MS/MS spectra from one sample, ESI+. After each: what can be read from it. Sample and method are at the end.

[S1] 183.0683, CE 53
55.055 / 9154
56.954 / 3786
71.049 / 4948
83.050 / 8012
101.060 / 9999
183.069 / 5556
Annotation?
Tentative composition C6H15O4S+. (p = 0.74). Eluted at 5.3 min.
Peak assignments: 55.055: C4H7+; 71.049: C4H7O+; 83.050: C5H7O+; 101.060: C5H9O2+ loss of CH6O2S; 183.069: precursor

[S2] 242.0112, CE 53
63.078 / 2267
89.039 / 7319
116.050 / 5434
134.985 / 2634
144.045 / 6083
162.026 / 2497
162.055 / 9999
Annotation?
Ion C9H8NO5S+, likely [M+H]+ of C9H7NO5S; structure open. (p = 0.97). Eluted at 5.5 min.
Peak assignments: 89.039: C7H5+; 116.050: C8H6N+; 144.045: C9H6NO+ loss of H2O4S; 162.055: C9H8NO2+ loss of SO3
Possible structures for C9H7NO5S [M+H]+ (probability): 0.07 2,8-Quinolinediol 2-sulfate, O=S(=O)(O)Oc1ccc2cccc(O)c2n1; 0.04 O=S(=O)(O)Oc1cc(O)c2ccccc2n1 (in silico); 0.89 other

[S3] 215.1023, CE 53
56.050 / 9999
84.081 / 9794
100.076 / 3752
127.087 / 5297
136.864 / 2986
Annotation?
The ion is C9H15N2O4+. Class: Carboxylic acids and derivatives. (p = 0.97). Eluted at 5.5 min.
Peak assignments: 56.050: C3H6N+; 84.081: C5H10N+; 100.076: C5H10NO+; 127.087: C6H11N2O+ loss of C3H4O3
Possible structures for C9H14N2O4 [M+H]+ (probability): 0.07 N6-[(2-Propynyloxy)carbonyl]-lysine, C#COC(=O)NCCCCC(N)C(=O)O; 0.03 COC(=O)C1CCCCN=C(C(=O)O)N1 (in silico); 0.90 other

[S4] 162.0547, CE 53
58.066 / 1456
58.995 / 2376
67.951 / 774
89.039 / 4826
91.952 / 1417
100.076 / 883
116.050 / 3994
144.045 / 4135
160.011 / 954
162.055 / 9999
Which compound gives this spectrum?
Ion C9H8NO2+, likely [M+H]+ of C9H7NO2; structure open. (p = 0.97). Eluted at 5.5 min.
Peak assignments: 89.039: C7H5+ loss of C2H3NO2; 116.050: C8H6N+ loss of CH2O2; 144.045: C9H6NO+ loss of H2O; 162.055: precursor
Possible structures for C9H7NO2 [M+H]+ (probability): 0.17 quinoline-2,6-diol, Oc1ccc2nc(O)ccc2c1; 0.13 2,8-Quinolinediol, O=c1ccc2cccc(O)c2[nH]1; 0.07 2,4-Quinolinediol, Oc1cc(O)c2ccccc2n1; 0.04 7-hydroxy-1H-quinolin-2-one, O=c1ccc2ccc(O)cc2[nH]1; 0.04 5-hydroxy-1H-quinolin-2-one, O=c1ccc2c(O)cccc2[nH]1; 0.55 other

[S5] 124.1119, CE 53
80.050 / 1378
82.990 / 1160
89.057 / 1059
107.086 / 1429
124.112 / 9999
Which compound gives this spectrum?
The ion is C8H14N+. (p = 0.92). Eluted at 5.3 min.
Peak assignments: 80.050: C5H6N+ loss of C3H8; 107.086: C8H11+ loss of NH3; 124.112: precursor

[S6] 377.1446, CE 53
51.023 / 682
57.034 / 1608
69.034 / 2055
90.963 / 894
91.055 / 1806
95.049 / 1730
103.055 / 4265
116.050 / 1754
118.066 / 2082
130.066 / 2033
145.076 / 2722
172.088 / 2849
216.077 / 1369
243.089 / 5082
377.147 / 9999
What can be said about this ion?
C17H20N4O6, [M+H]+: Riboflavin or an isomer (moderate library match). Cc1cc2nc3c(=O)[nH]c(=O)nc-3n(CC(O)C(O)C(O)CO)c2cc1C. Compound class: Organoheterocyclic compounds / Pteridines and derivatives. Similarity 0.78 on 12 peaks. Eluted at 5.2 min.
Peak assignments: 51.023: C4H3+; 57.034: C3H5O+; 69.034: C4H5O+; 91.055: C7H7+; 95.049: C6H7O+; 103.055: C8H7+; 116.050: C8H6N+; 118.066: C8H8N+; 130.066: C9H8N+; 145.076: C9H9N2+; 172.088: C10H10N3+; 216.077: C11H10N3O2+; 243.089: C12H11N4O2+; 377.147: precursor

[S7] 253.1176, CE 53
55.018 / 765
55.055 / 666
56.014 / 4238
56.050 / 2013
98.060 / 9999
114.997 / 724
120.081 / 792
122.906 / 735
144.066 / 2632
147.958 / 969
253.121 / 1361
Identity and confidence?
Tentative composition C12H17N2O4+. (p = 0.65). Eluted at 5.3 min.
Peak assignments: 55.018: C3H3O+; 55.055: C4H7+; 56.014: C2H2NO+; 56.050: C3H6N+; 98.060: C5H8NO+; 120.081: C8H10N+; 144.066: C6H10NO3+; 253.121: precursor

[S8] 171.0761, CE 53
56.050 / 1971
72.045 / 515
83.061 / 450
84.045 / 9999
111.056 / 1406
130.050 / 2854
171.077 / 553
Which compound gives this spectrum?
The ion is C7H11N2O3+. (p = 1.00). Eluted at 5.2 min.
Peak assignments: 56.050: C3H6N+; 72.045: C3H6NO+ loss of C4H5NO2; 83.061: C4H7N2+ loss of C3H4O3; 84.045: C4H6NO+ loss of C3H5NO2; 111.056: C5H7N2O+ loss of C2H4O2; 130.050: C5H8NO3+ loss of C2H3N; 171.077: precursor
Possible structures (probability): 0.09 Aceglutamide, CC(=O)NC(CCC(N)=O)C(=O)O as [M+H-H2O]+; 0.08 CC(=O)NC(=O)C1CCC(=O)N1 as [M+H]+ (in silico); 0.83 other

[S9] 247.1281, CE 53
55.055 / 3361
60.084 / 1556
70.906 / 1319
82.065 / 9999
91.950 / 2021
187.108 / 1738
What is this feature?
Ion C10H19N2O5+, likely [M+H]+ of C10H18N2O5; structure open. Class: Carboxylic acids and derivatives. (p = 0.93). Eluted at 5.1 min.
Peak assignments: 55.055: C4H7+; 82.065: C5H8N+; 187.108: C8H15N2O3+ loss of C2H4O2

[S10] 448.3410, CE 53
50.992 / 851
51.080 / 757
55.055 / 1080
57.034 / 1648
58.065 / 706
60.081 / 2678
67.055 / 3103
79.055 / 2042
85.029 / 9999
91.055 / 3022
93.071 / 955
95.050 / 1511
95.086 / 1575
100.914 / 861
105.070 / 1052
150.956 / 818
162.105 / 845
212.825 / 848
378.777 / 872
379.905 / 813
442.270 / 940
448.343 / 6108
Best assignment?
[M+H]+ of C27H45NO4. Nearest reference: CAR 20:4; the fit is partial. The chain is known only by its carbons and double bonds. Compound class: acylcarnitine. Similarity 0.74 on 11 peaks. Eluted at 5.6 min.
Peak assignments: 55.055: C4H7+; 57.034: C3H5O+; 58.065: C3H8N+; 60.081: C3H10N+; 67.055: C5H7+; 79.055: C6H7+; 85.029: C4H5O2+; 91.055: C7H7+; 93.071: C7H9+; 95.086: C7H11+; 105.070: C8H9+; 448.343: precursor

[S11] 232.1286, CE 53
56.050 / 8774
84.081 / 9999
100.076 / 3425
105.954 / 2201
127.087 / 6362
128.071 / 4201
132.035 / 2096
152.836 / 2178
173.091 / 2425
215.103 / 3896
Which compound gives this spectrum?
Ion C9H18N3O4+, likely [M+H]+ of C9H17N3O4; structure open. Class: Carboxylic acids and derivatives. (p = 0.86). Eluted at 5.4 min.
Peak assignments: 56.050: C3H6N+; 84.081: C5H10N+; 100.076: C5H10NO+; 127.087: C6H11N2O+; 128.071: C6H10NO2+; 215.103: C9H15N2O4+ loss of NH3
Possible structures for C9H17N3O4 [M+H]+ (probability): 0.48 N-acetylhomocitrulline, CC(=O)NC(CCCCNC(N)=O)C(=O)O; 0.52 other

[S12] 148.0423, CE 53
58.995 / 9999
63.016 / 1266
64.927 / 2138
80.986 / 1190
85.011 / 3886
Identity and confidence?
The ion is C5H10NO2S+. (p = 0.98). Eluted at 5.3 min.
Peak assignments: 58.995: C2H3S+ loss of C3H7NO2; 85.011: C4H5S+ loss of CH5NO2

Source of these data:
Source: Rattus norvegicus
Mass spectrometer: Thermo Q Exactive Orbitrap
Run details: time: 3 weeks treatment; material: serum; treatment: fluoxetine; health: control (group housed); dose: 15 mg/kg/day; group: Control
Project: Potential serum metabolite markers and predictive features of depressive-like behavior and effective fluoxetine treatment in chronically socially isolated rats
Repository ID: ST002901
